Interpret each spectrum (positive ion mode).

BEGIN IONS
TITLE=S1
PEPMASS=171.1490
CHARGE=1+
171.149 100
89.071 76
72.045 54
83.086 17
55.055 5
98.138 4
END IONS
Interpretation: Ion C9H19N2O+, likely [M+H]+ of C9H18N2O; structure open. Retention time: 3 s.
Candidates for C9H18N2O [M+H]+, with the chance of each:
- 3-Cyclohexyl-1,1-dimethylurea, CN(C)C(=O)NC1CCCCC1, p=0.28
- other, p=0.72
Annotated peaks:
- 55.055: C4H7+
- 72.045: C3H6NO+
- 83.086: C6H11+
- 89.071: C3H9N2O+
- 171.149: precursor

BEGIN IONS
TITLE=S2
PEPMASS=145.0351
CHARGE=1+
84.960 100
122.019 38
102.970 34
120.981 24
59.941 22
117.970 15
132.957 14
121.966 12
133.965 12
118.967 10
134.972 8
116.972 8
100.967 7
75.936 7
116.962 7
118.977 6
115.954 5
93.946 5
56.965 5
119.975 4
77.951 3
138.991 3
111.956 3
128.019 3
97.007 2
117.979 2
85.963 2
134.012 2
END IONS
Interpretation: No annotation. Retention time: 13 s.

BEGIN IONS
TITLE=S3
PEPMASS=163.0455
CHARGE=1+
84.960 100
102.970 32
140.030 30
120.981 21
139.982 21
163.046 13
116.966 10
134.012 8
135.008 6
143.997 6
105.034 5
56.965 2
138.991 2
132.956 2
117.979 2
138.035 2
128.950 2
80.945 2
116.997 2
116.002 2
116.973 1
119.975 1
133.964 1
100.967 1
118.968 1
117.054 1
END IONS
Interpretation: Unknown. Retention time: 20 s.

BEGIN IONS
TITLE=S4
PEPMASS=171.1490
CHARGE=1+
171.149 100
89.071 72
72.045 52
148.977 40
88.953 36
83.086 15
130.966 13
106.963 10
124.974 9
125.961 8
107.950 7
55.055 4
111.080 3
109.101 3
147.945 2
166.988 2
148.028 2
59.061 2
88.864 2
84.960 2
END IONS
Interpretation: Composition C9H19N2O+; not identified further. Retention time: 126 s.
Candidates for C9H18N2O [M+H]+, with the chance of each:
- 3-Cyclohexyl-1,1-dimethylurea, CN(C)C(=O)NC1CCCCC1, p=0.37
- other, p=0.63
Annotated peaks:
- 55.055: C4H7+
- 72.045: C3H6NO+
- 83.086: C6H11+
- 89.071: C3H9N2O+
- 111.080: C7H11O+
- 171.149: precursor

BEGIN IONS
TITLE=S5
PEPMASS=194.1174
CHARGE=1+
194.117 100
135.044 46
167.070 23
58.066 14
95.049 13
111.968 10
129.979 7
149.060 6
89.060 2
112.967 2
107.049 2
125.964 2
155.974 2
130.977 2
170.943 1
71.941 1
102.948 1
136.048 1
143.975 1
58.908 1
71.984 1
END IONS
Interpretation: Composition C11H16NO2+; not identified further. Retention time: 147 s.
Annotated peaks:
- 58.066: C3H8N+
- 95.049: C6H7O+
- 107.049: C7H7O+
- 135.044: C8H7O2+
- 149.060: C9H9O2+
- 194.117: precursor

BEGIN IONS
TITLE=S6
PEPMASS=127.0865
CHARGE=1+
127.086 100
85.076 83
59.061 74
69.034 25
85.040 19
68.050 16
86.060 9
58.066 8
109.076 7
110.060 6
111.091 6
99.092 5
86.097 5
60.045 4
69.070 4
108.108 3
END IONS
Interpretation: Ion C6H11N2O+, likely [M+H]+ of C6H10N2O; structure open. Retention time: 168 s.
Candidates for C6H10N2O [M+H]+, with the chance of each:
- 2,4-dimethyl-4,5-dihydro-1H-pyrimidin-6-one, CC1=NC(C)CC(=O)N1, p=0.45
- 2-methyl-1,4,5,6-tetrahydro-1,3-diazepin-7-one, CC1=NCCCC(=O)N1, p=0.06
- other, p=0.49
Annotated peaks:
- 58.066: C3H8N+
- 59.061: C2H7N2+
- 60.045: C2H6NO+
- 68.050: C4H6N+
- 69.034: C4H5O+
- 69.070: C5H9+
- 85.040: C3H5N2O+
- 85.076: C4H9N2+
- 86.060: C4H8NO+
- 99.092: C5H11N2+
- 109.076: C6H9N2+
- 110.060: C6H8NO+
- 127.086: precursor

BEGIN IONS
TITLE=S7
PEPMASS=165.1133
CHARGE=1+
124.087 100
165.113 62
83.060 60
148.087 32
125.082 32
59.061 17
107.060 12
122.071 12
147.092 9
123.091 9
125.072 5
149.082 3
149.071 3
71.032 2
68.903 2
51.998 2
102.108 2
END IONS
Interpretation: Composition C8H13N4+; not identified further. Retention time: 172 s.
Annotated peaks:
- 59.061: C2H7N2+
- 83.060: C4H7N2+
- 107.060: C6H7N2+
- 122.071: C6H8N3+
- 123.091: C7H11N2+
- 124.087: C6H10N3+
- 125.082: C5H9N4+
- 148.087: C8H10N3+
- 165.113: precursor

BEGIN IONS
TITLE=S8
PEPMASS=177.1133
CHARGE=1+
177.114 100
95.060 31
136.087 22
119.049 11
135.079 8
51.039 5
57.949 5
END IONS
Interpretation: Composition C9H13N4+; not identified further. Retention time: 173 s.
Annotated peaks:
- 95.060: C5H7N2+
- 135.079: C7H9N3+•
- 136.087: C7H10N3+
- 177.114: precursor

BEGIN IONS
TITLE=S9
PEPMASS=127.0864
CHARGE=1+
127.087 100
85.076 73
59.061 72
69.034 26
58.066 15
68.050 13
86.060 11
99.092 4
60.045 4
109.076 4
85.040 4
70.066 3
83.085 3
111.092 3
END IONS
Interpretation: Composition C6H11N2O+; not identified further. Retention time: 183 s.
Annotated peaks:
- 58.066: C3H8N+
- 59.061: C2H7N2+
- 60.045: C2H6NO+
- 68.050: C4H6N+
- 69.034: C4H5O+
- 70.066: C4H8N+
- 85.040: C3H5N2O+
- 85.076: C4H9N2+
- 86.060: C4H8NO+
- 99.092: C5H11N2+
- 109.076: C6H9N2+
- 127.087: precursor

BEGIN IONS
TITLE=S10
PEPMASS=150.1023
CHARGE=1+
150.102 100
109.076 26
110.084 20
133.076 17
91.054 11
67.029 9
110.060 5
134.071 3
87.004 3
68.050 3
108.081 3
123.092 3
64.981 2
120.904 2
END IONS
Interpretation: Composition C8H12N3+; not identified further. Retention time: 194 s.
Annotated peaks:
- 67.029: C3H3N2+
- 68.050: C4H6N+
- 91.054: C7H7+
- 108.081: C7H10N+
- 109.076: C6H9N2+
- 123.092: C7H11N2+
- 133.076: C8H9N2+
- 134.071: C7H8N3+
- 150.102: precursor

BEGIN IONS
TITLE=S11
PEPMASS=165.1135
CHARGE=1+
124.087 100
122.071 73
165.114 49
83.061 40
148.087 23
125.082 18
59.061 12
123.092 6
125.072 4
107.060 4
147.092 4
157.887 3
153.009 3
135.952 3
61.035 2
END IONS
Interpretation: Composition C8H13N4+; not identified further. Retention time: 204 s.
Annotated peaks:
- 59.061: C2H7N2+
- 83.061: C4H7N2+
- 122.071: C6H8N3+
- 123.092: C7H11N2+
- 124.087: C6H10N3+
- 125.082: C5H9N4+
- 148.087: C8H10N3+
- 165.114: precursor

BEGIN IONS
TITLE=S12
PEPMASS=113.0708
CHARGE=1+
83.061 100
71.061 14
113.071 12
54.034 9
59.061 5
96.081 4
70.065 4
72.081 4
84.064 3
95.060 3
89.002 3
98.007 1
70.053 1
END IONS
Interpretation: Ion C5H9N2O+, likely [M+H]+ of C5H8N2O; structure open. Retention time: 208 s.
Annotated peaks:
- 54.034: C3H4N+
- 59.061: C2H7N2+
- 70.065: C4H8N+
- 71.061: C3H7N2+
- 83.061: C4H7N2+
- 113.071: precursor

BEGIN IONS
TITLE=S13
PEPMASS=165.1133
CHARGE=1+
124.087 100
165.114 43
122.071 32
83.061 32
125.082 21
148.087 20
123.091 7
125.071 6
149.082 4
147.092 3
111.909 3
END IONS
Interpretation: Composition C8H13N4+; not identified further. Retention time: 249 s.
Annotated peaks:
- 83.061: C4H7N2+
- 122.071: C6H8N3+
- 123.091: C7H11N2+
- 124.087: C6H10N3+
- 125.082: C5H9N4+
- 148.087: C8H10N3+
- 149.082: C7H9N4+
- 165.114: precursor

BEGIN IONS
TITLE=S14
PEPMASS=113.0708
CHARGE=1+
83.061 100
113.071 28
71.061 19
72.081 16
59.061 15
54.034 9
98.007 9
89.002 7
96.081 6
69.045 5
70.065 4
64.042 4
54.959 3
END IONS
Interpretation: Ion C5H9N2O+, likely [M+H]+ of C5H8N2O; structure open. Retention time: 254 s.
Annotated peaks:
- 54.034: C3H4N+
- 59.061: C2H7N2+
- 69.045: C3H5N2+
- 70.065: C4H8N+
- 71.061: C3H7N2+
- 83.061: C4H7N2+
- 113.071: precursor

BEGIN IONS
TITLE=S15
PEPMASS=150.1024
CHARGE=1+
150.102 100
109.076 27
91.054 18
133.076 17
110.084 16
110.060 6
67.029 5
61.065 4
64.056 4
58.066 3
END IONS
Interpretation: Composition C8H12N3+; not identified further. Retention time: 284 s.
Annotated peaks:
- 58.066: C3H8N+
- 67.029: C3H3N2+
- 91.054: C7H7+
- 109.076: C6H9N2+
- 133.076: C8H9N2+
- 150.102: precursor

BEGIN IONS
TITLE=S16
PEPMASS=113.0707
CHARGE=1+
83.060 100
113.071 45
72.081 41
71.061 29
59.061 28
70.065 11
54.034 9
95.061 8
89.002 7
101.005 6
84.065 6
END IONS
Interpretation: Ion C5H9N2O+, likely [M+H]+ of C5H8N2O; structure open. Retention time: 287 s.
Annotated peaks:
- 54.034: C3H4N+
- 59.061: C2H7N2+
- 70.065: C4H8N+
- 71.061: C3H7N2+
- 83.060: C4H7N2+
- 95.061: C5H7N2+
- 113.071: precursor

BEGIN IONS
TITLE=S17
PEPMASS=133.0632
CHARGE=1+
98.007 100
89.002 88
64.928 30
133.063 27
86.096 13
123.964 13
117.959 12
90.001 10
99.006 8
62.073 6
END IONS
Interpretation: Not annotated. Retention time: 291 s.

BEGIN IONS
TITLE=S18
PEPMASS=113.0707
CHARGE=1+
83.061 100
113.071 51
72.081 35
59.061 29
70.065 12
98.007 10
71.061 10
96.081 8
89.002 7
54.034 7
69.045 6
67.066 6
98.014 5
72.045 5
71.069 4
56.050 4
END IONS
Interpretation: Ion C5H9N2O+, likely [M+H]+ of C5H8N2O; structure open. Retention time: 306 s.
Annotated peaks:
- 54.034: C3H4N+
- 56.050: C3H6N+
- 59.061: C2H7N2+
- 69.045: C3H5N2+
- 70.065: C4H8N+
- 71.061: C3H7N2+
- 72.045: C3H6NO+
- 83.061: C4H7N2+
- 113.071: precursor

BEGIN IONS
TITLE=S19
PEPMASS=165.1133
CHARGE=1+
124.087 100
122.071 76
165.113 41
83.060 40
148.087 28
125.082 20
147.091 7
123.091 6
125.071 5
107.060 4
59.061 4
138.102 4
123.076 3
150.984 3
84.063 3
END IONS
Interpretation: Composition C8H13N4+; not identified further. Retention time: 306 s.
Annotated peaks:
- 83.060: C4H7N2+
- 107.060: C6H7N2+
- 122.071: C6H8N3+
- 123.091: C7H11N2+
- 124.087: C6H10N3+
- 125.082: C5H9N4+
- 148.087: C8H10N3+
- 165.113: precursor

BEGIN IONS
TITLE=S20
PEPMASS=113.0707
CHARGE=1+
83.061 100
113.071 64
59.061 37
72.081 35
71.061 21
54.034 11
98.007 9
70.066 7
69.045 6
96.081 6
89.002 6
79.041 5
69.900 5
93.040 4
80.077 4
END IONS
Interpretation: Ion C5H9N2O+, likely [M+H]+ of C5H8N2O; structure open. Retention time: 329 s.
Annotated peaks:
- 54.034: C3H4N+
- 59.061: C2H7N2+
- 69.045: C3H5N2+
- 70.066: C4H8N+
- 71.061: C3H7N2+
- 83.061: C4H7N2+
- 113.071: precursor

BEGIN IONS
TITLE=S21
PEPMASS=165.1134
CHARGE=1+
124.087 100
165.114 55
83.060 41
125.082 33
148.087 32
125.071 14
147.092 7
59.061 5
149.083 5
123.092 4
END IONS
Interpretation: Composition C8H13N4+; not identified further. Retention time: 331 s.
Annotated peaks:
- 59.061: C2H7N2+
- 83.060: C4H7N2+
- 123.092: C7H11N2+
- 124.087: C6H10N3+
- 125.082: C5H9N4+
- 148.087: C8H10N3+
- 149.083: C7H9N4+
- 165.114: precursor

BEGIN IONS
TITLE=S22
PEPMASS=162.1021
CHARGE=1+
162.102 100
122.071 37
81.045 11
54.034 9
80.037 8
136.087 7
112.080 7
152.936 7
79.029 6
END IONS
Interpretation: Composition C9H12N3+; not identified further. Retention time: 337 s.
Annotated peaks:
- 54.034: C3H4N+
- 79.029: C4H3N2+
- 80.037: C4H4N2+•
- 81.045: C4H5N2+
- 122.071: C6H8N3+
- 136.087: C7H10N3+
- 162.102: precursor

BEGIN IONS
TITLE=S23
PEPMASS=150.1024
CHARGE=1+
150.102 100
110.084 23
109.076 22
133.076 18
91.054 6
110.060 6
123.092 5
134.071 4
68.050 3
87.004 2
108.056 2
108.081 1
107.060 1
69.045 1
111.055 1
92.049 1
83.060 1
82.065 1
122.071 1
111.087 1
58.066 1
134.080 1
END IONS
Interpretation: Composition C8H12N3+; not identified further. Retention time: 344 s.
Annotated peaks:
- 68.050: C4H6N+
- 69.045: C3H5N2+
- 82.065: C5H8N+
- 83.060: C4H7N2+
- 91.054: C7H7+
- 92.049: C6H6N+
- 107.060: C6H7N2+
- 108.056: C5H6N3+
- 108.081: C7H10N+
- 109.076: C6H9N2+
- 123.092: C7H11N2+
- 133.076: C8H9N2+
- 134.071: C7H8N3+
- 150.102: precursor

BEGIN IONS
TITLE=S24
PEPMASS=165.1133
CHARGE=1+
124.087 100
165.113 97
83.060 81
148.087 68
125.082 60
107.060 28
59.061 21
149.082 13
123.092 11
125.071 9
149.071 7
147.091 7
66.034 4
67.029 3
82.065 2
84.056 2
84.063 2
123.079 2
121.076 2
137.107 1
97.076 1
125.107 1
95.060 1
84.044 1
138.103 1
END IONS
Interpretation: Composition C8H13N4+; not identified further. Retention time: 346 s.
Annotated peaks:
- 59.061: C2H7N2+
- 83.060: C4H7N2+
- 107.060: C6H7N2+
- 123.092: C7H11N2+
- 124.087: C6H10N3+
- 125.082: C5H9N4+
- 148.087: C8H10N3+
- 149.082: C7H9N4+
- 165.113: precursor

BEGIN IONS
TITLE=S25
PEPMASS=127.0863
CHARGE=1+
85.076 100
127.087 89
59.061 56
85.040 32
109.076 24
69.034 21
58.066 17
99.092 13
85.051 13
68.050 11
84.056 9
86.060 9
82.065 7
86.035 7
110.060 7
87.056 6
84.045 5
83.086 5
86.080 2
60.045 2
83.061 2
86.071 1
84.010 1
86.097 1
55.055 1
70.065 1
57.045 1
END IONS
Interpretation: Ion C6H11N2O+, likely [M+H]+ of C6H10N2O; structure open. Retention time: 353 s.
Candidates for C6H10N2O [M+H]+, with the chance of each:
- 2,4-dimethyl-4,5-dihydro-1H-pyrimidin-6-one, CC1=NC(C)CC(=O)N1, p=0.45
- 2-methyl-1,4,5,6-tetrahydro-1,3-diazepin-7-one, CC1=NCCCC(=O)N1, p=0.06
- other, p=0.49
Annotated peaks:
- 58.066: C3H8N+
- 59.061: C2H7N2+
- 68.050: C4H6N+
- 69.034: C4H5O+
- 82.065: C5H8N+
- 84.045: C4H6NO+
- 85.040: C3H5N2O+
- 85.076: C4H9N2+
- 86.060: C4H8NO+
- 87.056: C3H7N2O+
- 99.092: C5H11N2+
- 109.076: C6H9N2+
- 110.060: C6H8NO+
- 127.087: precursor

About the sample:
Species: Rattus norvegicus
Instrument: maXis
Method: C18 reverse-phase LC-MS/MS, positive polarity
Material: feces
Project: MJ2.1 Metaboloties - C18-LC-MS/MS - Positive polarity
Keywords: MJ2.1 metabolites
Repository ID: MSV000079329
